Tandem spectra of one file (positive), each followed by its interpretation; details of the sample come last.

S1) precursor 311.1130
93.0706 46 C7H9+
105.0704 51 C8H9+
119.0860 87 C9H11+ (C6H8O7 lost)
121.0651 54 C8H9O+ (C7H10O6 lost)
145.1015 63 C11H13+ (C4H6O7 lost)
147.0809 79 C10H11O+ (C5H8O6 lost)
159.0806 58 C11H11O+ (C4H8O6 lost)
159.1169 52 C12H15+ (C3H4O7 lost)
161.0960 47 C11H13O+ (C4H6O6 lost)
163.0755 63 C10H11O2+ (C5H8O5 lost)
167.0702 48 C9H11O3+ (C6H8O4 lost)
173.0962 75 C12H13O+ (C3H6O6 lost)
177.0916 71 C11H13O2+ (C4H6O5 lost)
187.0758 59 C12H11O2+ (C3H8O5 lost)
187.1120 78 C13H15O+ (C2H4O6 lost)
189.0914 62 C12H13O2+ (C3H6O5 lost)
191.0701 71 C11H11O3+ (C4H8O4 lost)
191.1066 53 C12H15O2+ (C3H4O5 lost)
201.0909 57 C13H13O2+ (C2H6O5 lost)
205.0863 97 C12H13O3+ (C3H6O4 lost)
205.1223 82 C13H17O2+ (C2H2O5 lost)
215.1069 70 C14H15O2+ (CH4O5 lost)
219.0642 62
219.1016 71 C13H15O3+ (C2H4O4 lost)
229.1216 47
233.0812 100 C13H13O4+ (C2H6O3 lost)
233.1173 89 C14H17O3+ (CH2O4 lost)
247.0988 61 C14H15O4+ (CH2O2 + H2O lost)
247.1326 78
251.0893 48
251.1272 45
265.1086 53 C14H17O5+ (CH2O2 lost)
275.1295 100
293.1040 67 C15H17O6+ (H2O lost)
293.1400 94
311.1123 84 C15H19O7+ (precursor)
Best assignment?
Composition C15H19O7+; not identified further. Another ion of the same compound would help confirm this. Confidence 0.95. It comes off at 204 s.

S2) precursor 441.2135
81.0706 2 C6H9+
91.0549 3 C7H7+
93.0703 2 C7H9+
95.0860 4 C7H11+
107.0858 3 C8H11+
109.1014 3 C8H13+
111.0806 2 C7H11O+
119.0858 3 C9H11+
121.0652 2 C8H9O+
131.0861 2 C10H11+
133.1009 2 C10H13+
135.0802 3 C9H11O+
135.1172 2 C10H15+
143.0857 2 C11H11+
145.1013 4 C11H13+
147.0803 2 C10H11O+
149.0959 3 C10H13O+
149.1332 2 C11H17+
157.1013 2 C12H13+
161.0958 2 C11H13O+
161.1326 2 C12H17+
173.0966 2 C12H13O+
173.1328 2 C13H17+
185.0960 2 C13H13O+
187.1125 2 C13H15O+
189.0551 3 C11H9O3+
189.0907 2 C12H13O2+
215.1424 2
265.1624 2
297.1312 4 C13H22NaO6+ (C7H12O3 lost)
309.1313 6 C14H22NaO6+ (C6H12O3 lost)
369.1516 6 C16H26NaO8+ (C4H8O lost)
370.2821 10
381.1884 31 C18H30NaO7+ (C2H4O2 lost)
388.2942 4
441.2103 100 C20H34NaO9+ (precursor)
Best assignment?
C20H34NaO9+; most likely C20H34O9 as [M+Na]+. No structure assigned. Confidence 0.91. It comes off at 330 s.

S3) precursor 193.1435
79.0552 4 C6H7+ (C3H14O4 lost)
81.0707 4 C6H9+ (C3H12O4 lost)
83.0497 4 C5H7O+ (C4H14O3 lost)
91.0549 8 C7H7+ (C2H14O4 lost)
93.0707 4 C7H9+ (C2H12O4 lost)
95.0502 5 C6H7O+ (C3H14O3 lost)
99.0812 8 C6H11O+ (C3H10O3 lost)
105.0706 18 C8H9+ (CH12O4 lost)
109.0292 4
109.0653 8 C7H9O+ (C2H12O3 lost)
115.0761 6 C6H11O2+ (C3H10O2 lost)
117.0553 5
117.0914 100 C6H13O2+ (C3H8O2 lost)
119.0498 10
119.0864 15
120.0535 10
121.0658 6
123.0815 7 C8H11O+ (CH10O3 lost)
133.0291 7
133.0652 9
133.1016 9
135.0810 8
137.0605 8
147.0449 7
147.0813 14
147.1176 10
149.0609 5
150.0550 38
151.0764 12
161.0608 4
165.0552 9
165.0917 12
175.0759 8
175.1128 8
193.1427 12 C9H21O4+ (precursor)
Annotation?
C9H21O4+; most likely C9H20O4 as [M+H]+. No structure assigned. Confidence 0.92. It comes off at 172 s.

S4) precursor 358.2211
93.0705 18 C7H9+
115.0394 20 C5H7O3+
133.1014 36 C10H13+
149.0595 38 C9H9O2+
157.1013 26 C12H13+
171.1164 31 C13H15+ (C5H17NO6 lost)
175.1121 26 C12H15O+ (C6H17NO5 lost)
189.0912 23 C12H13O2+ (C6H19NO4 lost)
189.1281 24 C13H17O+ (C5H15NO5 lost)
197.0811 21 C10H13O4+ (C8H19NO2 lost)
199.1122 52
203.1070 22
209.0813 27
213.1276 32 C15H17O+ (C3H15NO5 lost)
217.1225 96
221.1171 25
231.1023 33
231.1381 88 C15H19O2+ (C3H13NO4 lost)
235.1326 31
239.0912 43
241.1228 19 C16H17O2+ (C2H15NO4 lost)
245.1537 32 C16H21O2+ (C2H11NO4 lost)
249.1120 40
249.1490 44 C15H21O3+ (C3H11NO3 lost)
259.1330 46 C16H19O3+ (C2H13NO3 lost)
263.1289 37 C15H19O4+ (C3H13NO2 lost)
263.1636 40 C16H23O3+ (C2H9NO3 lost)
273.1483 69 C17H21O3+ (CH11NO3 lost)
277.1078 39
277.1440 54 C16H21O4+ (C2H11NO2 lost)
281.1391 31 C15H21O5+ (C3H11NO lost)
291.1234 33
291.1598 100 C17H23O4+ (CH9NO2 lost)
309.1335 57
309.1701 51 C17H25O5+ (CH7NO lost)
323.1855 21 C18H27O5+ (H2O + NH3 lost)
Annotation?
C18H32NO6+; most likely C18H28O6 as [M+NH4]+. No structure assigned. Confidence 0.99. It comes off at 285 s.

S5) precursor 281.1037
87.0448 29 C4H7O2+ (C10H10O4 lost)
95.0497 26 C6H7O+ (C8H10O5 lost)
99.0446 81 C5H7O2+ (C9H10O4 lost)
103.0394 35 C4H7O3+ (C10H10O3 lost)
105.0705 35 C8H9+ (C6H8O6 lost)
119.0861 29 C9H11+ (C5H6O6 lost)
131.0860 28 C10H11+ (C4H6O6 lost)
133.0654 30 C9H9O+ (C5H8O5 lost)
147.0809 52 C10H11O+ (C4H6O5 lost)
151.0760 28 C9H11O2+ (C5H6O4 lost)
161.0598 46 C10H9O2+ (C4H8O4 lost)
161.0964 40 C11H13O+ (C3H4O5 lost)
163.0758 27 C10H11O2+ (C4H6O4 lost)
175.0755 68 C11H11O2+ (C3H6O4 lost)
175.1122 31 C12H15O+ (C2H2O5 lost)
177.0914 29 C11H13O2+ (C3H4O4 lost)
179.0710 29 C10H11O3+ (C4H6O3 lost)
189.0550 31 C11H9O3+ (C3H8O3 lost)
189.0911 53 C12H13O2+ (C2H4O4 lost)
193.0865 30 C11H13O3+ (C3H4O3 lost)
203.0345 30 C11H7O4+ (C3H10O2 lost)
203.0698 59 C12H11O3+ (C2H6O3 lost)
203.1070 28 C13H15O2+ (CH2O4 lost)
217.0859 64 C13H13O3+ (CH2O2 + H2O lost)
217.1211 46
221.0451 51 C11H9O5+ (C3H8O lost)
221.0788 63
235.0954 52 C13H15O4+ (CH2O2 lost)
235.1344 30
245.0799 36 C14H13O4+ (2 H2O lost)
245.1163 52
263.0585 38
263.0925 49 C14H15O5+ (H2O lost)
263.1261 63
264.0882 26
281.1016 100 C14H17O6+ (precursor)
Best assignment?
Composition C14H17O6+; not identified further. Confidence 0.94. It comes off at 184 s.

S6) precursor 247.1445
124.0873 18
186.1158 7
201.1391 25 C13H17N2+ (CH2O2 lost)
229.1338 96 C14H17N2O+ (H2O lost)
247.1445 100 C14H19N2O2+ (precursor)
Best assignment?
Composition C14H19N2O2+; not identified further. Confidence 1.00. It comes off at 167 s.

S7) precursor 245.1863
100.1126 96 C6H14N+ (C6H11NO3 lost)
117.1391 7 C6H17N2+ (C6H8O3 lost)
209.1649 20 C12H21N2O+ (2 H2O lost)
210.1488 5 C12H20NO2+ (H2O + NH3 lost)
227.1755 9 C12H23N2O2+ (H2O lost)
245.1861 100 C12H25N2O3+ (precursor)
Which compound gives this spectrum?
C12H25N2O3+; most likely C12H24N2O3 as [M+H]+. No structure assigned. Confidence 0.99. It comes off at 68 s.
Candidates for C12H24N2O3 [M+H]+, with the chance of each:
  6-(6-aminohexylamino)-6-oxohexanoic acid, NCCCCCCNC(=O)CCCCC(=O)O (in silico): 0.22
  other: 0.78

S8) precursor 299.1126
95.0497 42 C6H7O+
107.0858 45 C8H11+ (C6H8O7 lost)
109.0651 43 C7H9O+ (C7H10O6 lost)
119.0858 45 C9H11+ (C5H8O7 lost)
121.0648 46 C8H9O+ (C6H10O6 lost)
137.0599 40 C8H9O2+ (C6H10O5 lost)
147.0805 47 C10H11O+ (C4H8O6 lost)
151.0757 56 C9H11O2+ (C5H8O5 lost)
161.0600 62 C10H9O2+ (C4H10O5 lost)
161.0964 45 C11H13O+ (C3H6O6 lost)
163.0755 43 C10H11O2+ (C4H8O5 lost)
165.0547 54 C9H9O3+ (C5H10O4 lost)
165.0910 42 C10H13O2+ (C4H6O5 lost)
175.0754 75 C11H11O2+ (C3H8O5 lost)
175.1114 46 C12H15O+ (C2H4O6 lost)
177.0911 42 C11H13O2+ (C3H6O5 lost)
179.0702 64 C10H11O3+ (C4H8O4 lost)
189.0910 43 C12H13O2+ (C2H6O5 lost)
193.0503 54 C10H9O4+ (C4H10O3 lost)
193.0866 67 C11H13O3+ (C3H6O4 lost)
203.0708 40 C12H11O3+ (C2H8O4 lost)
203.1070 54 C13H15O2+ (CH4O5 lost)
207.1009 49 C12H15O3+ (C2H4O4 lost)
217.0866 42 C13H13O3+ (CH6O4 lost)
217.1214 46
221.0453 57 C11H9O5+ (C3H10O2 lost)
221.0810 100 C12H13O4+ (C2H6O3 lost)
221.1175 39 C13H17O3+ (CH2O4 lost)
235.0960 60 C13H15O4+ (CH2O2 + H2O lost)
239.0905 46 C12H15O5+ (C2H4O2 lost)
253.1067 44 C13H17O5+ (CH2O2 lost)
263.1286 47
267.0840 44
281.1020 82 C14H17O6+ (H2O lost)
281.1388 39
299.1102 50 C14H19O7+ (precursor)
What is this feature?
C14H19O7+; most likely C14H18O7 as [M+H]+. No structure assigned. Confidence 0.84. It comes off at 193 s.

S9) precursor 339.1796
81.0705 51 C6H9+
95.0862 41 C7H11+
107.0858 65 C8H11+
109.1017 44 C8H13+
119.0859 56 C9H11+
121.1017 44 C9H13+
123.0806 36 C8H11O+
131.0859 39 C10H11+
133.1015 53 C10H13+
135.0803 40 C9H11O+
145.1013 40 C11H13+ (C7H14O6 lost)
149.0967 40 C10H13O+ (C8H14O5 lost)
159.0809 44 C11H11O+ (C7H16O5 lost)
159.1167 50 C12H15+ (C6H12O6 lost)
161.0961 40 C11H13O+ (C7H14O5 lost)
173.0967 52 C12H13O+ (C6H14O5 lost)
173.1316 42
175.1120 42 C12H15O+ (C6H12O5 lost)
177.0916 43 C11H13O2+ (C7H14O4 lost)
187.1124 100 C13H15O+ (C5H12O5 lost)
201.0910 54
201.1274 56 C14H17O+ (C4H10O5 lost)
205.0866 54 C12H13O3+ (C6H14O3 lost)
205.1223 57 C13H17O2+ (C5H10O4 lost)
215.1077 47
219.1015 76 C13H15O3+ (C5H12O3 lost)
229.0856 36
229.1225 98 C15H17O2+ (C3H10O4 lost)
233.1174 61 C14H17O3+ (C4H10O3 lost)
247.0963 50
247.1332 92 C15H19O3+ (C3H8O3 lost)
261.1486 90 C16H21O3+ (C2H6O3 lost)
265.1432 36 C15H21O4+ (C3H6O2 lost)
275.1283 58 C16H19O4+ (C2H8O2 lost)
289.1436 73 C17H21O4+ (CH6O2 lost)
307.1542 65 C17H23O5+ (CH4O lost)
What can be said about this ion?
C18H27O6+; most likely C18H26O6 as [M+H]+. No structure assigned. Confidence 0.86. It comes off at 288 s.

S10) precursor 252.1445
83.0499 5
88.0764 23 C4H10NO+ (C6H12O5 lost)
88.9787 7
95.0498 2 C6H7O+ (C4H15NO5 lost)
104.1074 5
109.0290 3
111.0445 10 C6H7O2+ (C4H15NO4 lost)
127.0392 9 C6H7O3+ (C4H15NO3 lost)
139.0392 6
141.0547 4 C7H9O3+ (C3H13NO3 lost)
154.0872 4 C8H12NO2+ (C2H10O4 lost)
160.0970 4
172.0969 29 C8H14NO3+ (C2H8O3 lost)
184.0973 18 C9H14NO3+ (CH8O3 lost)
202.1076 58 C9H16NO4+ (CH6O2 lost)
220.1181 61 C9H18NO5+ (CH4O lost)
252.1446 100 C10H22NO6+ (precursor)
Identity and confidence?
Level 3: related to the [M+H]+ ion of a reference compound, CC(O)CNC(C=O)C(O)C(O)C(O)CO, with +CH2 (+14.0157 Da). Ion C10H22NO6+, neutral C10H21NO6. The scaffold is a hypothesis. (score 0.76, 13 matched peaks). It comes off at 37 s.

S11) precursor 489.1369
107.0856 4 C8H11+
109.0651 4 C7H9O+
119.0857 6 C9H11+
125.0595 5 C7H9O2+
135.0441 6 C8H7O2+
135.0798 6 C9H11O+
139.0756 4 C8H11O2+
145.1013 5 C11H13+
147.0804 4 C10H11O+
161.0959 4 C11H13O+
163.0755 5 C10H11O2+
175.1119 4 C12H15O+
177.0535 4
285.0773 4 C16H13O5+
297.0760 65 C17H13O5+ (C7H12O6 lost)
298.0822 5
309.0771 17 C18H13O5+ (C6H12O6 lost)
311.0908 7 C18H15O5+ (C6H10O6 lost)
323.0909 5 C19H15O5+ (C5H10O6 lost)
325.0703 7 C18H13O6+ (C6H12O5 lost)
327.0867 51 C18H15O6+ (C6H10O5 lost)
337.1060 4 C20H17O5+ (C4H8O6 lost)
339.0868 9 C19H15O6+ (C5H10O5 lost)
341.1009 7 C19H17O6+ (C5H8O5 lost)
351.0863 13 C20H15O6+ (C4H10O5 lost)
363.0832 6
365.1013 5 C21H17O6+ (C3H8O5 lost)
369.0969 37 C20H17O7+ (C4H8O4 lost)
381.0971 30 C21H17O7+ (C3H8O4 lost)
393.0980 15 C22H17O7+ (C2H8O4 lost)
411.1071 36 C22H19O8+ (C2H6O3 lost)
423.1100 12 C23H19O8+ (CH6O3 lost)
429.1189 23 C22H21O9+ (C2H4O2 lost)
453.1147 5
471.1273 18 C24H23O10+ (H2O lost)
489.1366 100 C24H25O11+ (precursor)
What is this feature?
C24H25O11+; most likely C24H24O11 as [M+H]+. No structure assigned. Likely class: Flavonoids. Confidence 0.96. It comes off at 238 s.
Candidates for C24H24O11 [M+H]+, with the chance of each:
  COc1ccc(-c2cc(=O)c3c(O)cc(O)c(C4OC(CO)C(O)C(O)C4OC(C)=O)c3o2)cc1 (in silico): 0.15
  other: 0.85

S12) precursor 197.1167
81.0705 9 C6H9+ (C5H8O3 lost)
91.0549 9 C7H7+ (C4H10O3 lost)
93.0704 15 C7H9+ (C4H8O3 lost)
95.0497 5 C6H7O+ (C5H10O2 lost)
95.0860 9 C7H11+ (C4H6O3 lost)
105.0704 13 C8H9+ (C3H8O3 lost)
107.0860 93 C8H11+ (C3H6O3 lost)
109.0652 11 C7H9O+ (C4H8O2 lost)
109.1016 11 C8H13+ (C3H4O3 lost)
119.0859 29 C9H11+ (C2H6O3 lost)
121.0652 5 C8H9O+ (C3H8O2 lost)
121.1015 16 C9H13+ (C2H4O3 lost)
123.0808 14 C8H11O+ (C3H6O2 lost)
133.1014 51 C10H13+ (CH2O2 + H2O lost)
137.0599 18 C8H9O2+ (C3H8O lost)
137.0963 13 C9H13O+ (C2H4O2 lost)
139.0755 7 C8H11O2+ (C3H6O lost)
147.0806 4 C10H11O+ (CH6O2 lost)
149.0963 13 C10H13O+ (CH4O2 lost)
151.0757 12 C9H11O2+ (C2H6O lost)
151.1119 31 C10H15O+ (CH2O2 lost)
155.0702 7 C8H11O3+ (C3H6 lost)
161.0963 23 C11H13O+ (2 H2O lost)
165.0547 4
165.0905 5 C10H13O2+ (CH4O lost)
167.1068 49 C10H15O2+ (CH2O lost)
179.0718 4
179.1068 68 C11H15O2+ (H2O lost)
197.1173 100 C11H17O3+ (precursor)
Which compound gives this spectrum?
C11H17O3+; most likely C11H16O3 as [M+H]+. No structure assigned. Confidence 0.98. It comes off at 211 s.

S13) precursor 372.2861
89.0604 8
96.0813 5 C6H10N+
99.0446 34 C5H7O2+
114.0918 29 C6H12NO+
117.0549 13 C5H9O3+
129.0910 6 C7H13O2+
133.0863 6
146.1176 11 C7H16NO2+
173.0963 5 C12H13O+ (C7H25N3O3 lost)
189.0549 5 C11H9O3+ (C8H29N3O lost)
217.0857 5
227.1751 9 C12H23N2O2+ (C7H15NO2 lost)
231.0652 6
231.1019 7
242.1752 38 C13H24NO3+ (C6H14N2O lost)
245.1176 6
259.0966 6
259.2020 25 C13H27N2O3+ (C6H11NO lost)
273.1115 9
277.0710 7
277.1070 5
291.0869 8
291.1227 10
301.1066 5
309.0968 8
309.1333 5
319.0818 5
319.1176 14
319.1527 5
337.0916 12
337.1284 20
354.2742 4 C19H36N3O3+ (H2O lost)
355.1016 8
355.1393 5
355.2594 15 C19H35N2O4+ (NH3 lost)
372.2856 100 C19H38N3O4+ (precursor)
What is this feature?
C19H38N3O4+; most likely C19H37N3O4 as [M+H]+. No structure assigned. Confidence 0.95. It comes off at 179 s.
Candidates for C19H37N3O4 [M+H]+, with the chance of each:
  COC(=O)CCCCCNC(=O)CCCCCNC(=O)CCCCCN (in silico): 0.16
  other: 0.84

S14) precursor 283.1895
81.0705 18 C6H9+
91.0548 6 C7H7+ (C9H20O4 lost)
93.0705 8 C7H9+ (C9H18O4 lost)
95.0861 21 C7H11+ (C9H16O4 lost)
105.0704 9 C8H9+ (C8H18O4 lost)
107.0860 12 C8H11+ (C8H16O4 lost)
109.0652 13 C7H9O+ (C9H18O3 lost)
109.1016 18 C8H13+ (C8H14O4 lost)
119.0859 7 C9H11+ (C7H16O4 lost)
121.1015 11 C9H13+ (C7H14O4 lost)
123.0807 6 C8H11O+ (C8H16O3 lost)
125.0600 14 C7H9O2+ (C9H18O2 lost)
131.0858 12 C10H11+ (C6H16O4 lost)
133.1014 13 C10H13+ (C6H14O4 lost)
135.0810 7 C9H11O+ (C7H16O3 lost)
145.1014 16 C11H13+ (C5H14O4 lost)
147.1169 13 C11H15+ (C5H12O4 lost)
149.0963 12 C10H13O+ (C6H14O3 lost)
159.1167 7
163.0756 9
163.1118 7 C11H15O+ (C5H12O3 lost)
165.0911 7 C10H13O2+ (C6H14O2 lost)
167.0704 54 C9H11O3+ (C7H16O lost)
173.0962 6
177.0913 23
177.1639 15 C13H21+ (C3H6O4 lost)
187.1484 42 C14H19+ (C2H8O4 lost)
191.1068 16
205.1227 10 C13H17O2+ (C3H10O2 lost)
205.1589 25 C14H21O+ (C2H6O3 lost)
215.1433 25 C15H19O+ (CH8O3 lost)
219.1019 6
223.1325 8 C13H19O3+ (C3H8O lost)
223.1691 15 C14H23O2+ (C2H4O2 lost)
233.1539 53 C15H21O2+ (CH6O2 lost)
251.1644 100 C15H23O3+ (CH4O lost)
What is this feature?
C16H27O4+; most likely C16H26O4 as [M+H]+. No structure assigned. Confidence 0.79. It comes off at 284 s.

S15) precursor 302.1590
86.0606 23
100.1126 36
101.1159 24
115.0394 31 C5H7O3+ (C9H17NO3 lost)
121.0652 18 C8H9O+ (C6H15NO5 lost)
133.1014 28 C10H13+ (C4H11NO6 lost)
135.0809 19 C9H11O+ (C5H13NO5 lost)
137.0603 18 C8H9O2+ (C6H15NO4 lost)
165.0553 19 C9H9O3+ (C5H15NO3 lost)
165.0911 25 C10H13O2+ (C4H11NO4 lost)
179.1068 34 C11H15O2+ (C3H9NO4 lost)
189.0915 35 C12H13O2+ (C2H11NO4 lost)
193.0496 21
193.0866 24 C11H13O3+ (C3H11NO3 lost)
193.1227 19 C12H17O2+ (C2H7NO4 lost)
203.1062 22 C13H15O2+ (CH9NO4 lost)
203.1430 27
207.0666 26 C11H11O4+ (C3H13NO2 lost)
207.1019 54 C12H15O3+ (C2H9NO3 lost)
221.1179 68 C13H17O3+ (CH7NO3 lost)
225.0758 25 C11H13O5+ (C3H11NO lost)
225.1117 27 C12H17O4+ (C2H7NO2 lost)
231.1376 37
235.0965 32 C13H15O4+ (CH9NO2 lost)
239.0919 19 C12H15O5+ (C2H9NO lost)
239.1283 56 C13H19O4+ (CH5NO2 lost)
249.1124 72 C14H17O4+ (2 H2O + NH3 lost)
249.1491 46
253.0710 28
253.1082 31 C13H17O5+ (CH7NO lost)
267.0876 18
267.1233 100 C14H19O5+ (H2O + NH3 lost)
267.1594 36
270.1341 23 C13H20NO5+ (CH4O lost)
285.0978 24
285.1341 54 C14H21O6+ (NH3 lost)
What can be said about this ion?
Composition C14H24NO6+; not identified further. Confidence 1.00. It comes off at 215 s.

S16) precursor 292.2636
135.0806 8 C9H11O+ (C10H23N lost)
149.0965 8 C10H13O+ (C9H21N lost)
163.1119 47 C11H15O+ (C8H19N lost)
177.1276 20 C12H17O+ (C7H17N lost)
191.1431 12 C13H19O+ (C6H15N lost)
247.2059 100 C17H27O+ (C2H7N lost)
292.2642 55 C19H34NO+ (precursor)
Which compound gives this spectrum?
Composition C19H34NO+; not identified further. Likely class: Benzene and substituted derivatives. Confidence 1.00. It comes off at 268 s.

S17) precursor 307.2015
84.0450 3 C4H6NO+
98.0605 4 C5H8NO+
99.0446 4 C5H7O2+
127.0392 4 C6H7O3+ (C11H20N2 lost)
145.1011 3 C11H13+ (C6H14N2O3 lost)
147.1166 6 C11H15+ (C6H12N2O3 lost)
150.0912 9 C9H12NO+ (C8H15NO2 lost)
155.0338 3
157.1014 3 C12H13+ (C5H14N2O3 lost)
159.0805 3 C11H11O+ (C6H16N2O2 lost)
173.0965 4 C12H13O+ (C5H14N2O2 lost)
179.1185 4 C10H15N2O+ (C7H12O2 lost)
187.1116 3 C13H15O+ (C4H12N2O2 lost)
201.0909 5
215.1070 4 C14H15O2+ (C3H12N2O lost)
219.1020 3 C13H15O3+ (C4H12N2 lost)
229.0489 3
229.0836 4
232.1702 6 C15H22NO+ (C2H5NO2 lost)
233.0813 3
234.1853 21 C15H24NO+ (C2H3NO2 lost)
243.1006 4
244.1698 19 C16H22NO+ (CH5NO2 lost)
246.1855 4 C16H24NO+ (CH3NO2 lost)
247.0587 4
247.0988 4
261.1135 4
261.1968 5 C16H25N2O+ (CH2O2 lost)
271.0968 3
272.1638 3 C17H22NO2+ (H2O + NH3 lost)
275.0958 5
289.0341 3
289.0719 4
289.1120 7
290.1748 6 C17H24NO3+ (NH3 lost)
307.2015 100 C17H27N2O3+ (precursor)
Identity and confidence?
Ion C17H27N2O3+; neutral C17H26N2O3, RDBE 6; structure open. It comes off at 195 s.

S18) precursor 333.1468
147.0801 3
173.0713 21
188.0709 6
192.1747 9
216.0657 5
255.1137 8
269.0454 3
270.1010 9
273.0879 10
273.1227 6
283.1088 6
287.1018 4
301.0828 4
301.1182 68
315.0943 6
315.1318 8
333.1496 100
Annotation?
Unassigned. It comes off at 182 s.

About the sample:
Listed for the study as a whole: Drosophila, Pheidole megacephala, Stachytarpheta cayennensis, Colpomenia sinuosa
MS platform: Q Exactive
Material: seawater dissolved organic matter
Method: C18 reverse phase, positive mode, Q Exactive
Latitude and longitude as deposited: 21.62 N, 158.02 W
Extract: methanol (100%)
Project: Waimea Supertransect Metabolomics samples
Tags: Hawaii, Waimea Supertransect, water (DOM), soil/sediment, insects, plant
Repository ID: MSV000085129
